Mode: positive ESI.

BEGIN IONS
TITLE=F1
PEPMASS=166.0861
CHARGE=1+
92.080 1
102.022 1
106.065 14 C7H8N+
107.073 2
110.096 2 C7H12N+
120.081 18 C8H10N+
124.076 2 C7H10NO+
131.050 1 C9H7O+
138.055 1 C7H8NO2+
138.091 1 C8H12NO+
142.967 2
148.076 3 C9H10NO+
166.086 100 C9H12NO2+ precursor
END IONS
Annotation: Composition C9H12NO2+; not identified further. RT = 11.3 min

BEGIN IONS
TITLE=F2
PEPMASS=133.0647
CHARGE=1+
55.055 1
68.884 1
79.054 3 C6H7+
87.100 4
88.022 5
89.059 1
91.054 12 C7H7+
92.078 2
93.070 2
103.054 2
105.070 55 C8H9+
115.054 3 C9H7+
117.070 2
120.850 1
131.086 2
133.065 100 C9H9O+ precursor
END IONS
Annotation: Composition C9H9O+; not identified further. RT = 11.3 min

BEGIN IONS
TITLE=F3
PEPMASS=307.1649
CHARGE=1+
97.065 8 C6H9O+
108.044 3
122.060 12 C7H8NO+
138.091 23 C8H12NO+
140.107 12 C8H14NO+
150.055 43 C8H8NO2+
152.071 7 C8H10NO2+
160.076 2
164.071 13 C9H10NO2+
202.123 2
230.118 8 C14H16NO2+
244.097 2
244.133 13 C15H18NO2+
262.143 5 C15H20NO3+
272.128 45 C16H18NO3+
289.154 100 C16H21N2O3+
290.138 25 C16H20NO4+
307.165 20 C16H23N2O4+ precursor
END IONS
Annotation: Composition C16H23N2O4+; not identified further. RT = 11.3 min

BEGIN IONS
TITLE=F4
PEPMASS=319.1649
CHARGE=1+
95.086 3
136.076 12 C8H10NO+
138.091 15 C8H12NO+
148.076 50 C9H10NO+
152.071 3
154.086 3
166.086 100 C9H12NO2+
194.081 18 C10H12NO3+
231.149 23 C14H19N2O+
259.144 6 C15H19N2O2+
273.160 40 C16H21N2O2+
291.170 17 C16H23N2O3+
301.154 8 C17H21N2O3+
319.165 4 C17H23N2O4+ precursor
END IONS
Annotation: Composition C17H23N2O4+; not identified further. RT = 11.4 min

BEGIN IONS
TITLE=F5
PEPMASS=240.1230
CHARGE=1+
134.096 87 C9H12N+
152.107 63 C9H14NO+
166.123 12 C10H16NO+
180.102 7 C10H14NO2+
194.117 27 C11H16NO2+
194.155 4
198.113 63 C10H16NO3+
212.128 16 C11H18NO3+
222.114 5
222.150 12
240.123 100 C12H18NO4+ precursor
END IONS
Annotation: Likely formula C12H17NO4 ([M+H]+, ion C12H18NO4+). RT = 11.4 min

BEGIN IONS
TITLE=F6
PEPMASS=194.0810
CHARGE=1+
97.101 3
124.112 3
134.060 4
138.055 2
138.128 4
148.076 13 C9H10NO+
148.120 3
152.071 100 C8H10NO2+
166.086 21 C9H12NO2+
166.122 5
176.071 4
176.115 5
194.081 86 C10H12NO3+ precursor
END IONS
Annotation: Composition C10H12NO3+; not identified further. RT = 11.4 min

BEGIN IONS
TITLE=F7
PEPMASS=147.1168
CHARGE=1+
55.055 3 C4H7+
67.054 2 C5H7+
69.070 2
79.054 2 C6H7+
81.070 2
84.081 1
91.054 11 C7H7+
93.070 1
105.070 44 C8H9+
119.049 1
119.086 42 C9H11+
123.964 6
124.015 12
129.070 1
142.025 2
145.101 2
147.117 100 C11H15+ precursor
END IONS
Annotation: Composition C11H15+; not identified further. RT = 11.4 min

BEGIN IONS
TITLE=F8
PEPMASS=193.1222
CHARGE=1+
69.070 4 C5H9+
81.033 4 C5H5O+
81.070 7 C6H9+
83.049 4 C5H7O+
91.054 5 C7H7+
93.070 8 C7H9+
95.049 7 C6H7O+
95.085 7 C7H11+
97.065 7 C6H9O+
105.070 21 C8H9+
107.085 9 C8H11+
109.101 5 C8H13+
119.086 19 C9H11+
121.101 6 C9H13+
123.080 6 C8H11O+
131.085 5 C10H11+
133.065 5 C9H9O+
133.101 31 C10H13+
135.080 9 C9H11O+
135.116 11 C10H15+
137.096 5 C9H13O+
147.117 60 C11H15+
151.112 5 C10H15O+
157.102 5 C12H13+
165.128 17 C11H17O+
175.112 64 C12H15O+
175.148 14
193.122 100 C12H17O2+ precursor
END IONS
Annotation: Composition C12H17O2+; not identified further. RT = 11.4 min

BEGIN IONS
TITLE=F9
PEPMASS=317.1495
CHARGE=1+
83.086 3
126.091 11 C7H12NO+
134.060 2
136.076 5 C8H10NO+
152.071 6 C8H10NO2+
166.086 2
194.082 2
229.133 76 C14H17N2O+
243.149 3
255.149 15 C16H19N2O+
257.128 44 C15H17N2O2+
261.159 2
271.144 64 C16H19N2O2+
275.139 5 C15H19N2O3+
289.154 100 C16H21N2O3+
299.139 55 C17H19N2O3+
317.149 27 C17H21N2O4+ precursor
END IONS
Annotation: Likely formula C17H20N2O4 ([M+H]+, ion C17H21N2O4+). Likely class: Tetrapyrroles and derivatives. RT = 11.5 min.
Possible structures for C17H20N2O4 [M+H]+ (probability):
CCC1=C(C)C(=O)NC1=Cc1[nH]c(C=O)c(CCC(=O)O)c1C (in silico), p=11%
CCC1=C(C)C(=Cc2[nH]c(C=O)c(CCC(=O)O)c2C)NC1=O (in silico), p=5%
not listed, p=84%

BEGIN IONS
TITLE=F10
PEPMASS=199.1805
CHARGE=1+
65.901 2
67.054 4
74.096 100 C4H12N+
81.033 3
83.086 4
92.080 5
97.065 5 C6H9O+
100.076 36 C5H10NO+
109.028 4
115.039 3
117.102 3
143.085 3
151.865 3
157.065 8
171.088 9
171.117 6
199.180 73 C11H23N2O+ precursor
END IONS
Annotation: Likely formula C11H22N2O ([M+H]+, ion C11H23N2O+). Likely class: Organic carbonic acids and derivatives. RT = 11.5 min.
Possible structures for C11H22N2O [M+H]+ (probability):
3-cyclohexyl-1,1-diethylurea, CCN(CC)C(=O)NC1CCCCC1, p=19%
3-(cyclopentylmethyl)-1,1-diethylurea, CCN(CC)C(=O)NCC1CCCC1, p=4%
not listed, p=77%

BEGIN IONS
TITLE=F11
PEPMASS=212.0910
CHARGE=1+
55.054 3
83.086 9 C6H11+
126.091 22 C7H12NO+
152.071 37 C8H10NO2+
166.086 6 C9H12NO2+
166.123 3
194.081 100 C10H12NO3+
194.117 11
197.107 3
212.095 7
END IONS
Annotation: Tentative composition C10H14NO4+. RT = 11.5 min

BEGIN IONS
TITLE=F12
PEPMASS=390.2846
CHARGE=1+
86.060 8
104.071 100
204.159 23 C10H22NO3+
276.181 7 C13H26NO5+
390.285 30 C20H40NO6+ precursor
END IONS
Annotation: Tentative composition C20H40NO6+. Another ion of the same compound would help confirm this. RT = 11.5 min

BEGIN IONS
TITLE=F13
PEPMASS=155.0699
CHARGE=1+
65.039 2
67.054 12 C5H7+
71.049 8 C4H7O+
72.937 26
81.034 3
81.070 2
90.948 17
95.049 100 C6H7O+
95.086 3
96.057 3
97.065 11 C6H9O+
98.984 4
108.958 5
109.065 2
109.101 12
111.044 2
112.052 4
113.964 60
123.044 5 C7H7O2+
125.060 12 C7H9O2+
126.092 2
127.075 21 C7H11O2+
131.974 38
137.096 4
155.070 42 C8H11O3+ precursor
END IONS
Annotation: Composition C8H11O3+; not identified further. RT = 11.5 min.
Possible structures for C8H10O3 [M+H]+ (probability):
Syringol, COc1cccc(OC)c1O, p=13%
not listed, p=87%

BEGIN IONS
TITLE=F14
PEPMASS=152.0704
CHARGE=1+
56.050 1
67.054 1 C5H7+
69.070 1
79.054 4 C6H7+
80.049 1 C5H6N+
81.057 1
81.070 3 C6H9+
82.065 2 C5H8N+
92.080 2
93.070 1 C7H9+
95.049 1
96.081 10 C6H10N+
97.065 1
106.065 1 C7H8N+
107.049 1 C7H7O+
107.960 1
108.044 1 C6H6NO+
109.052 2
110.060 28 C6H8NO+
117.025 1
122.060 1
124.039 1 C6H6NO2+
124.075 6 C7H10NO+
134.060 1 C8H8NO+
135.117 1
137.047 18 C7H7NO2+•
146.907 1
152.071 100 C8H10NO2+ precursor
END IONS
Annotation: Composition C8H10NO2+; not identified further. RT = 11.5 min

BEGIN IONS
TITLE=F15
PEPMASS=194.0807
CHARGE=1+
134.060 2
138.055 6 C7H8NO2+
138.128 3
148.076 8 C9H10NO+
152.071 80 C8H10NO2+
166.086 15 C9H12NO2+
166.122 4
176.071 2
194.081 100 C10H12NO3+ precursor
END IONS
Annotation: Composition C10H12NO3+; not identified further. RT = 11.5 min

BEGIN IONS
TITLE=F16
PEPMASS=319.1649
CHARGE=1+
83.085 5 C6H11+
126.091 11 C7H12NO+
148.076 17 C9H10NO+
166.086 24 C9H12NO2+
194.081 100 C10H12NO3+
273.124 4 C15H17N2O3+
273.160 11 C16H21N2O2+
301.154 7 C17H21N2O3+
319.165 13 C17H23N2O4+ precursor
END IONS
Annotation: Composition C17H23N2O4+; not identified further. RT = 11.6 min

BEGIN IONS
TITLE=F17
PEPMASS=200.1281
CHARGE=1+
55.055 6 C4H7+
74.096 3
83.085 12 C6H11+
126.091 100 C7H12NO+
200.128 76 C10H18NO3+ precursor
END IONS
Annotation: Composition C10H18NO3+; not identified further. RT = 11.6 min

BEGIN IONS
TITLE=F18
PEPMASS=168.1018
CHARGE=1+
55.018 2
69.070 3
100.039 7 C4H6NO2+
108.081 100 C7H10N+
122.096 4 C8H12N+
126.055 6 C6H8NO2+
127.039 2
127.050 2
150.091 14 C9H12NO+
168.102 75 C9H14NO2+ precursor
END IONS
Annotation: Composition C9H14NO2+; not identified further. May be an in-source fragment. RT = 11.7 min

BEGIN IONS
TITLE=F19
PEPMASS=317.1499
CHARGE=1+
152.071 7 C8H10NO2+
229.133 81 C14H17N2O+
243.149 4
255.149 14 C16H19N2O+
257.128 46 C15H17N2O2+
261.160 3
271.144 61 C16H19N2O2+
281.117 15
289.154 100 C16H21N2O3+
299.139 56 C17H19N2O3+
317.149 25 C17H21N2O4+ precursor
END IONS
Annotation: Likely formula C17H20N2O4 ([M+H]+, ion C17H21N2O4+). Likely class: Tetrapyrroles and derivatives. RT = 11.7 min.
Possible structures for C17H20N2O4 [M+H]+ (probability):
CCC1=C(C)C(=O)NC1=Cc1[nH]c(C=O)c(CCC(=O)O)c1C (in silico), p=11%
CCC1=C(C)C(=Cc2[nH]c(C=O)c(CCC(=O)O)c2C)NC1=O (in silico), p=5%
not listed, p=84%

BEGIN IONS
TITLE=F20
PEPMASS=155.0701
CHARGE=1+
65.039 2
67.054 8 C5H7+
71.049 8 C4H7O+
72.937 25
79.054 2
81.034 4
81.070 3
90.948 18
95.049 100 C6H7O+
95.086 3
96.057 4
97.065 11 C6H9O+
99.044 2
108.958 4
109.065 2
109.101 11
112.052 3
113.964 54
123.044 8 C7H7O2+
125.060 11 C7H9O2+
127.075 22 C7H11O2+
131.974 34
137.096 3
140.047 2
155.070 47 C8H11O3+ precursor
END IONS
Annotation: Composition C8H11O3+; not identified further. RT = 11.7 min

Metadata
Organism or sample type: Homo sapiens
Extract: lyophilized
Material: stool
Method: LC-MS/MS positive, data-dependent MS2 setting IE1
Treatment: vegan diet
Data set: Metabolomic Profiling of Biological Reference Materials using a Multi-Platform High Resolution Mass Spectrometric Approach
Tags: Metabolomics, Biofluid
